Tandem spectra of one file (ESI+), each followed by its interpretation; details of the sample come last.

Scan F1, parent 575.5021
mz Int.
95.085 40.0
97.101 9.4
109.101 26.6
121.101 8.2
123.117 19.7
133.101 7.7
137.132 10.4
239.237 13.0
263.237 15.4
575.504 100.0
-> Fragment formulas: 109.101 C8H13+, 95.085 C7H11+. Composition C37H67O4+; not identified further. Retention 15.3 min.

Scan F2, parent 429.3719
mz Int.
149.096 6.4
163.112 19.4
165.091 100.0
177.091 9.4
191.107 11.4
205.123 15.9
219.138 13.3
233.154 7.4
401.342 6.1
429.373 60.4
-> Composition C29H49O2+; not identified further. Likely class: Prenol lipids. Retention 15.7 min.

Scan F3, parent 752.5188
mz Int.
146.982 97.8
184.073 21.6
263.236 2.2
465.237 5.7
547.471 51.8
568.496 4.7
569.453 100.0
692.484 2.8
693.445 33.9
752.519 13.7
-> Fragments: 693.445 C37H67NaO8P+, 547.471 C35H63O4+, 146.982 C2H5NaO4P+. C40H76NNaO8P+; most likely C40H76NO8P as [M+Na]+. No structure assigned. Likely class: Glycerophospholipids. Retention 16.9 min.

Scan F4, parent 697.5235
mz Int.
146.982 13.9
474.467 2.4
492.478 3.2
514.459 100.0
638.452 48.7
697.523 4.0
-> Peaks explained: 638.452 C34H66NNaO6P+, 514.459 C32H61NNaO2+, 146.982 C2H5NaO4P+. Lipid SM 32:1;O2 (C37H75N2O6P, [M+Na]+); chains and positions are not fixed. Retention 16.1 min.

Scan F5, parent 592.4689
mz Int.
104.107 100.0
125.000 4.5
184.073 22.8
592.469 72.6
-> Fragments: 184.073 C5H15NO4P+, 125.000 C2H6O4P+, 104.107 C5H14NO+. Lipid LPC O-24:1 (C32H66NO6P, [M+H]+); chains and positions are not fixed. Retention 14.5 min.

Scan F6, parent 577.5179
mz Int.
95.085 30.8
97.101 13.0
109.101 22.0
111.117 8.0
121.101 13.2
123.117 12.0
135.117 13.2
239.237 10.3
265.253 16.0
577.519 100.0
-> Fragment formulas: 265.253 C18H33O+, 135.117 C10H15+, 121.101 C9H13+, 109.101 C8H13+, 97.101 C7H13+, 95.085 C7H11+. Composition C37H69O4+; not identified further. Retention 16.8 min.

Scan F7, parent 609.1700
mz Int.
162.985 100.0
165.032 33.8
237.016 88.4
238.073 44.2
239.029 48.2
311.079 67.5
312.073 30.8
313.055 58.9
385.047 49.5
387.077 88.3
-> Assigned ions: 313.055 C15H10FN4OS+, 312.073 C14H10N5O4+, 238.073 C9H9FN5O2+. The ion is best explained as C32H26FN6O4S+. Retention 16.5 min.

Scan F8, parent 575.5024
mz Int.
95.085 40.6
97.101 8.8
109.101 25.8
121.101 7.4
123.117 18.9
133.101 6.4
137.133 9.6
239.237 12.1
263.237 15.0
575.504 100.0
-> Fragment formulas: 109.101 C8H13+, 95.085 C7H11+. Composition C37H67O4+; not identified further. Retention 15.1 min.

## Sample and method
Species: Homo sapiens
MS platform: LTQ Velos ETD
Method: LC-MS/MS lipidomics positive mode
Clinical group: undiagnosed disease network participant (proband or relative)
Material: blood plasma
Dataset: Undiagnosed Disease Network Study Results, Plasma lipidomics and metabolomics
